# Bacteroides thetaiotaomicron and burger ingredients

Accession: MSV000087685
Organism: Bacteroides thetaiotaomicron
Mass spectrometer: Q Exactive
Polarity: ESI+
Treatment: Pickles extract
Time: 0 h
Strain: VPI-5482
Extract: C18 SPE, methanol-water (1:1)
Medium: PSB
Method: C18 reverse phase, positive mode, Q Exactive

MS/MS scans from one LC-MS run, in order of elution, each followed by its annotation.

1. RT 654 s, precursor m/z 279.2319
strong (>30%): 81.070 [C6H9+] 279.232 [C18H31O2+ (precursor)] 95.086 [C7H11+] 67.055 [C5H7+] 109.101 [C8H13+]
medium (5-30%): 123.117 [C9H15+] 121.101 [C9H13+] 107.086 [C8H11+] 137.132 [C10H17+] 135.117 [C10H15+] 261.220 93.070 [C7H9+] 69.070 [C5H9+] 147.117 [C11H15+]
-> Composition C18H31O2+; not identified further. Likely class: Fatty Acyls.

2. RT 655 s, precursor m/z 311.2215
strong (>30%): 275.201 [C18H27O2+ (loss of 2 H2O)] 133.101 [C10H13+] 81.070 [C6H9+] 119.086 [C9H11+] 95.086 [C7H11+] 293.211 [C18H29O3+ (loss of H2O)] 109.065 [C7H9O+] 105.070 [C8H9+] 93.070 [C7H9+] 91.054 [C7H7+]
medium (5-30%): 131.086 [C10H11+] 147.117 [C11H15+] 121.101 [C9H13+] 67.055 [C5H7+]
-> Composition C18H31O4+; not identified further. Likely class: Fatty Acyls.

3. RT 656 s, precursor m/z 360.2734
strong (>30%): 171.138 [C10H19O2+] 293.211 [C18H29O3+ (loss of CH9NO2)]
medium (5-30%): 139.112 [C9H15O+] 109.101 [C8H13+] 211.133 173.117 [C9H17O3+] 71.086 [C5H11+] 155.107 [C9H15O2+] 99.081 [C6H11O+] 69.070 [C5H9+] 275.200 [C18H27O2+ (loss of CH11NO3)] 193.123 [C12H17O2+] 209.154 95.086 [C7H11+]
-> C19H38NO5+; most likely C19H34O5 as [M+NH4]+. No structure assigned. Likely class: Fatty Acyls.

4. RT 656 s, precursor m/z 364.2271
strong (>30%): 275.201 [C18H27O2+ (loss of C6H3N)] 95.085 [C7H11+] 133.101 [C10H13+]
medium (5-30%): 93.070 [C7H9+] 311.179 [C24H23+ (loss of 2 H2O + NH3)] 105.070 [C8H9+] 119.086 [C9H11+] 81.070 [C6H9+] 273.185 [C18H25O2+ (loss of C6H5N)] 147.117 [C11H15+] 67.055 [C5H7+] 107.085 [C8H11+] 109.101 [C8H13+] 159.117 [C12H15+]
-> Precursor ion composition C24H30NO2+; no structure assigned.

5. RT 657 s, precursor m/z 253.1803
strong (>30%): 125.060 [C7H9O2+] 83.049 [C5H7O+] 235.169 [C15H23O2+ (loss of H2O)]
medium (5-30%): 95.086 [C7H11+] 119.086 [C9H11+] 109.101 [C8H13+] 81.070 [C6H9+] 111.080 [C7H11O+] 93.070 [C7H9+] 121.101 [C9H13+] 133.101 [C10H13+] 109.065 [C7H9O+] 107.085 [C8H11+] 207.174 [C14H23O+ (loss of CH2O2)]
-> Composition C15H25O3+; not identified further.

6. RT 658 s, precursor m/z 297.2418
strong (>30%): 133.065 [C9H9O+]
medium (5-30%): 95.086 [C7H11+] 279.232 [C18H31O2+ (loss of H2O)] 81.070 [C6H9+] 67.055 [C5H7+] 109.101 [C8H13+] 71.086 [C5H11+] 99.081 [C6H11O+] 107.085 [C8H11+] 69.070 [C5H9+] 121.101 [C9H13+] 135.117 [C10H15+] 83.086 [C6H11+] 97.101 [C7H13+]
-> Composition C18H33O3+; not identified further.

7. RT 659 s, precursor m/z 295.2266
strong (>30%): 81.070 [C6H9+] 67.055 [C5H7+] 121.101 [C9H13+] 135.117 [C10H15+] 295.227 [C18H31O3+ (precursor)] 95.086 [C7H11+] 277.216 [C18H29O2+ (loss of H2O)] 109.101 [C8H13+] 93.070 [C7H9+] 97.101 [C7H13+] 83.086 [C6H11+] 107.085 [C8H11+] 125.096 [C8H13O+] 69.070 [C5H9+]
-> Composition C18H31O3+; not identified further.

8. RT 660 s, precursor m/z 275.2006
strong (>30%): 275.201 [C18H27O2+ (precursor)] 133.101 [C10H13+] 105.070 [C8H9+]
medium (5-30%): 119.086 [C9H11+] 147.117 [C11H15+] 91.054 [C7H7+] 159.117 [C12H15+] 145.101 [C11H13+] 95.086 [C7H11+] 81.070 [C6H9+] 93.070 [C7H9+] 121.101 [C9H13+] 173.133 [C13H17+] 257.190 [C18H25O+ (loss of H2O)]
-> Composition C18H27O2+; not identified further. Likely class: Fatty Acyls. Possibly formed in the source.

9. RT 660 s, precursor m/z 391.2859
strong (>30%): 373.274 [C24H37O3+ (loss of H2O)]
medium (5-30%): 149.023 [C8H5O3+] 246.089 245.081 355.263 [C24H35O2+ (loss of 2 H2O)] 159.117 [C12H15+] 108.057 175.112 [C12H15O+]
weak (<5%): 57.070 [C4H9+] 71.086 [C5H11+] 95.086 [C7H11+] 121.101 [C9H13+] 337.252 [C24H33O+ (loss of 3 H2O)] 107.085 [C8H11+]
-> Tentative composition C24H39O4+.

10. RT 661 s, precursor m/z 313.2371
strong (>30%): 121.101 [C9H13+] 135.117 [C10H15+] 81.070 [C6H9+] 95.086 [C7H11+] 295.227 [C18H31O3+ (loss of H2O)] 109.101 [C8H13+] 235.206 67.055 [C5H7+] 217.195 83.086 [C6H11+] 97.101 [C7H13+] 69.070 [C5H9+] 93.070 [C7H9+] 253.216
-> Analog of FA 18:2;O; mass difference +15.9949, +O. Formula C18H32O4, [M+H]+. Suggests an extra oxygen (hydroxylated or oxidized form). The formula is firmer than the structure.

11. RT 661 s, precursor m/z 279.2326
strong (>30%): 81.070 [C6H9+] 95.086 [C7H11+] 279.232 [C18H31O2+ (precursor)] 67.055 [C5H7+] 109.101 [C8H13+] 159.081
medium (5-30%): 123.117 [C9H15+] 135.117 [C10H15+] 121.101 [C9H13+] 107.085 [C8H11+] 137.133 [C10H17+] 93.070 [C7H9+] 261.222 [C18H29O+ (loss of H2O)] 69.070 [C5H9+]
-> Composition C18H31O2+; not identified further. Likely class: Fatty Acyls.

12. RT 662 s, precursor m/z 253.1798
strong (>30%): 235.169 [C15H23O2+ (loss of H2O)] 109.065 [C7H9O+] 81.070 [C6H9+] 107.086 [C8H11+] 119.086 [C9H11+] 93.070 [C7H9+] 95.086 [C7H11+] 121.101 [C9H13+] 133.101 [C10H13+]
medium (5-30%): 79.054 [C6H7+] 83.086 [C6H11+] 125.060 [C7H9O2+] 199.148 [C15H19+ (loss of 3 H2O)] 179.143 [C12H19O+ (loss of C3H6O2)]
-> Composition C15H25O3+; not identified further.

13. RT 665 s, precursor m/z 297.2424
strong (>30%): 279.232 [C18H31O2+ (loss of H2O)] 71.086 [C5H11+] 81.070 [C6H9+] 99.080 [C6H11O+] 95.086 [C7H11+] 113.096 [C7H13O+] 85.101 [C6H13+] 67.055 [C5H7+] 147.117 [C11H15+]
medium (5-30%): 109.101 [C8H13+] 133.101 [C10H13+] 261.221 [C18H29O+ (loss of 2 H2O)] 149.133 [C11H17+] 121.101 [C9H13+]
-> Composition C18H33O3+; not identified further.

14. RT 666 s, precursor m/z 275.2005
strong (>30%): 275.201 [C18H27O2+ (precursor)] 133.101 [C10H13+] 105.070 [C8H9+] 119.086 [C9H11+]
medium (5-30%): 147.117 [C11H15+] 91.054 [C7H7+] 159.117 [C12H15+] 145.101 [C11H13+] 81.070 [C6H9+] 131.086 [C10H11+] 95.086 [C7H11+] 107.086 [C8H11+] 93.070 [C7H9+] 257.190 [C18H25O+ (loss of H2O)]
-> Composition C18H27O2+; not identified further. Likely class: Fatty Acyls.

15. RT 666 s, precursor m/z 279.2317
strong (>30%): 279.232 [C18H31O2+ (precursor)] 81.070 [C6H9+] 95.086 [C7H11+] 67.055 [C5H7+]
medium (5-30%): 109.101 [C8H13+] 123.117 [C9H15+] 137.133 [C10H17+] 261.222 [C18H29O+ (loss of H2O)] 71.086 [C5H11+] 93.070 [C7H9+] 85.101 [C6H13+] 113.096 [C7H13O+] 107.086 [C8H11+] 121.101 [C9H13+]
-> Composition C18H31O2+; not identified further. Likely class: Fatty Acyls.

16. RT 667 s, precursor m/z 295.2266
strong (>30%): 277.216 [C18H29O2+ (loss of H2O)] 67.055 [C5H7+] 81.070 [C6H9+] 109.101 [C8H13+] 295.226 [C18H31O3+ (precursor)] 93.070 [C7H9+] 95.085 [C7H11+] 97.101 [C7H13+] 125.096 [C8H13O+] 107.085 [C8H11+] 121.101 [C9H13+] 69.070 [C5H9+]
medium (5-30%): 83.086 [C6H11+] 79.054 [C6H7+]
-> Composition C18H31O3+; not identified further.

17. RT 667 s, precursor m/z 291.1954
strong (>30%): 291.196 [C18H27O3+ (precursor)] 273.185 [C18H25O2+ (loss of H2O)] 193.122
medium (5-30%): 135.080 [C9H11O+] 93.070 [C7H9+] 81.070 [C6H9+] 107.086 [C8H11+] 145.101 [C11H13+] 119.086 [C9H11+] 79.055 [C6H7+] 131.086 [C10H11+] 105.070 [C8H9+] 67.055 [C5H7+] 121.102 [C9H13+]
-> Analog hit: FA 18:2;O3 | [M+H-2H2O]+ | delta -2.0157 | -H2. Ion formula C18H27O3+. The scaffold is a hypothesis.

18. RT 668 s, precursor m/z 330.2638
strong (>30%): 81.070 [C6H9+] 109.101 [C8H13+] 277.216 [C18H29O2+ (loss of 2 H2O + NH3)] 67.055 [C5H7+] 173.117 [C9H17O3+] 155.107 [C9H15O2+] 93.070 [C7H9+] 95.086 [C7H11+] 139.112 [C9H15O+] 295.227 [C18H31O3+ (loss of H2O + NH3)] 121.101 [C9H13+] 69.070 [C5H9+] 107.086 [C8H11+] 83.086 [C6H11+]
-> Composition C18H36NO4+; not identified further.

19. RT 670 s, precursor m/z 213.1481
strong (>30%): 81.070 [C6H9+] 93.070 [C7H9+] 67.055 [C5H7+] 149.133 [C11H17+ (loss of CH2O2 + H2O)] 107.086 [C8H11+] 83.086 [C6H11+] 121.101 [C9H13+ (loss of C3H8O3)] 95.086 [C7H11+] 195.138 [C12H19O2+ (loss of H2O)] 135.117 [C10H15+ (loss of C2H6O3)] 159.117 [C12H15+ (loss of 3 H2O)] 69.070 [C5H9+]
medium (5-30%): 79.055 [C6H7+] 111.081 [C7H11O+]
-> Composition C12H21O3+; not identified further.

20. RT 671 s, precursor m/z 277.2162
strong (>30%): 277.216 [C18H29O2+ (precursor)] 93.070 [C7H9+] 107.085 [C8H11+] 135.117 [C10H15+]
medium (5-30%): 121.101 [C9H13+] 81.070 [C6H9+] 79.054 [C6H7+] 149.133 [C11H17+] 95.086 [C7H11+] 67.055 [C5H7+] 133.101 [C10H13+] 147.117 [C11H15+] 119.085 [C9H11+] 109.101 [C8H13+]
-> Composition C18H29O2+; not identified further.

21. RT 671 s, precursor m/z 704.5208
strong (>30%): 563.503 [C36H67O4+] 95.086 [C7H11+] 81.070 [C6H9+] 57.070 [C4H9+] 109.101 [C8H13+] 67.055 [C5H7+] 83.086 [C6H11+] 71.086 [C5H11+] 69.070 [C5H9+]
medium (5-30%): 97.101 [C7H13+] 121.101 [C9H13+] 85.101 [C6H13+] 135.117 [C10H15+] 294.279 [C19H36NO+]
-> Lipid: PE 33:1 (C38H74NO8P, [M+H]+).

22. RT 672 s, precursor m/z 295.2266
strong (>30%): 277.216 [C18H29O2+ (loss of H2O)] 67.056 81.071 93.071 295.226 [C18H31O3+ (precursor)] 125.096 [C8H13O+] 107.085 [C8H11+] 97.102 95.087 109.101 [C8H13+]
medium (5-30%): 71.087 83.087 135.117 [C10H15+] 99.080 [C6H11O+]
-> Composition C18H31O3+; not identified further. Likely class: Fatty Acyls.

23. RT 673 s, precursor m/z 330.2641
strong (>30%): 173.117 [C9H17O3+] 109.101 [C8H13+] 155.107 [C9H15O2+] 67.055 [C5H7+] 81.070 [C6H9+] 277.216 [C18H29O2+ (loss of 2 H2O + NH3)] 93.070 [C7H9+]
medium (5-30%): 95.086 [C7H11+] 139.112 [C9H15O+] 107.086 [C8H11+] 83.086 [C6H11+] 119.086 [C9H11+] 121.101 [C9H13+] 69.070 [C5H9+]
-> C18H36NO4+; most likely C18H32O4 as [M+NH4]+. No structure assigned.

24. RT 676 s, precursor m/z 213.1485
strong (>30%): 81.070 [C6H9+] 149.132 [C11H17+ (loss of CH2O2 + H2O)] 67.055 [C5H7+] 93.070 [C7H9+] 95.086 [C7H11+] 107.086 [C8H11+] 121.101 [C9H13+ (loss of C3H8O3)] 79.055 [C6H7+] 159.117 [C12H15+ (loss of 3 H2O)] 135.117 [C10H15+ (loss of C2H6O3)]
medium (5-30%): 133.101 [C10H13+ (loss of C2H8O3)] 83.086 [C6H11+] 69.070 [C5H9+] 195.139 [C12H19O2+ (loss of H2O)]
-> Composition C12H21O3+; not identified further.
Chance of each structure for C12H22O4 [M+H-H2O]+: Dodecanedioic acid, O=C(O)CCCCCCCCCCC(=O)O 0.13; something else 0.87

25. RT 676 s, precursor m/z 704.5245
strong (>30%): 563.503 [C36H67O4+] 95.086 [C7H11+] 81.070 [C6H9+] 57.070 [C4H9+] 67.055 [C5H7+] 69.070 [C5H9+] 71.086 [C5H11+] 83.086 [C6H11+] 109.101 [C8H13+]
medium (5-30%): 121.101 [C9H13+] 97.101 [C7H13+] 85.101 [C6H13+] 55.055 [C4H7+] 107.086 [C8H11+]
-> [M+H]+ of PE 33:1, C38H74NO8P (rule-based lipid annotation).

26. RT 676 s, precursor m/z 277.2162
strong (>30%): 277.216 [C18H29O2+ (precursor)] 93.070 [C7H9+] 135.117 [C10H15+] 107.086 [C8H11+] 121.101 [C9H13+] 79.054 [C6H7+]
medium (5-30%): 81.070 [C6H9+] 149.132 [C11H17+] 95.086 [C7H11+] 67.055 [C5H7+] 133.101 [C10H13+] 109.101 [C8H13+] 119.086 [C9H11+] 147.117 [C11H15+]
-> Composition C18H29O2+; not identified further.

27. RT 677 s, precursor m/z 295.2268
strong (>30%): 277.216 [C18H29O2+ (loss of H2O)] 81.070 [C6H9+] 295.227 [C18H31O3+ (precursor)] 67.055 [C5H7+] 95.086 [C7H11+]
medium (5-30%): 125.096 [C8H13O+] 93.070 [C7H9+] 107.086 [C8H11+] 109.101 [C8H13+] 133.101 [C10H13+] 111.080 [C7H11O+] 83.086 [C6H11+] 97.101 [C7H13+] 121.101 [C9H13+]
-> Composition C18H31O3+; not identified further.

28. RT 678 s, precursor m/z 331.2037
strong (>30%): 313.193 [C18H30ClO2+ (loss of H2O)] 95.086 [C7H11+] 277.216 133.101 [C10H13+] 81.070 [C6H9+] 93.070 [C7H9+] 67.055 [C5H7+] 121.101 [C9H13+] 107.085 [C8H11+] 109.101 [C8H13+] 55.055 [C4H7+] 135.117 [C10H15+] 69.070 [C5H9+]
medium (5-30%): 259.206
-> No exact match. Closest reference: FA 18:1;O2 ([M+H-H2O]+ 297.2424), shifted by +33.9610 (+Cl -H). Ion formula C18H32ClO3+. Treat the relationship as a lead only.

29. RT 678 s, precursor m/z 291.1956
strong (>30%): 291.195 [C18H27O3+ (precursor)]
medium (5-30%): 273.185 [C18H25O2+ (loss of H2O)] 135.080 [C9H11O+] 83.049 [C5H7O+] 81.070 [C6H9+] 119.086 [C9H11+] 145.101 [C11H13+] 93.070 [C7H9+] 107.085 [C8H11+] 131.085 [C10H11+] 105.070 [C8H9+] 95.086 [C7H11+] 55.055 [C4H7+] 67.055 [C5H7+]
-> Composition C18H27O3+; not identified further.

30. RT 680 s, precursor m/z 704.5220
strong (>30%): 563.504 [C36H67O4+] 95.086 [C7H11+] 81.070 [C6H9+] 57.070 [C4H9+] 83.086 [C6H11+] 69.070 [C5H9+] 109.101 [C8H13+] 67.055 [C5H7+] 71.086 [C5H11+] 85.101 [C6H13+]
medium (5-30%): 121.102 [C9H13+] 55.055 [C4H7+] 97.101 [C7H13+] 294.280 [C19H36NO+]
-> Level 3: PE 33:1 | C38H74NO8P | [M+H]+.

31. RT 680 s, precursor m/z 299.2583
strong (>30%): 57.070 [C4H9+] 97.101 [C7H13+] 83.086 [C6H11+] 69.070 [C5H9+] 95.086 [C7H11+] 81.070 [C6H9+] 109.101 [C8H13+] 299.257 [C18H35O3+ (precursor)] 85.101 [C6H13+] 245.227 [C18H29+ (loss of 3 H2O)] 111.117 [C8H15+] 113.096 [C7H13O+] 67.055 [C5H7+]
medium (5-30%): 258.155
-> Composition C18H35O3+; not identified further.

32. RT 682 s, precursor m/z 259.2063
strong (>30%): 159.117 [C12H15+] 173.132 [C13H17+ (loss of C5H10O)] 133.101 [C10H13+] 259.207 [C18H27O+ (precursor)] 117.070 [C9H9+] 185.133 [C14H17+ (loss of C4H10O)]
medium (5-30%): 131.086 [C10H11+] 105.070 [C8H9+] 199.149 [C15H19+ (loss of C3H8O)] 241.195 [C18H25+ (loss of H2O)] 171.117 [C13H15+ (loss of C5H12O)] 119.086 [C9H11+] 145.101 [C11H13+] 95.086 [C7H11+]
-> Composition C18H27O+; not identified further. Likely class: Fatty Acyls.

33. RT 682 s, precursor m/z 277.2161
strong (>30%): 277.216 [C18H29O2+ (precursor)] 135.117 [C10H15+] 93.070 [C7H9+] 121.101 [C9H13+] 107.086 [C8H11+] 79.054 [C6H7+] 149.133 [C11H17+] 81.070 [C6H9+]
medium (5-30%): 95.086 [C7H11+] 133.101 [C10H13+] 67.055 [C5H7+] 159.117 [C12H15+] 105.070 [C8H9+] 69.070 [C5H9+]
-> Composition C18H29O2+; not identified further.
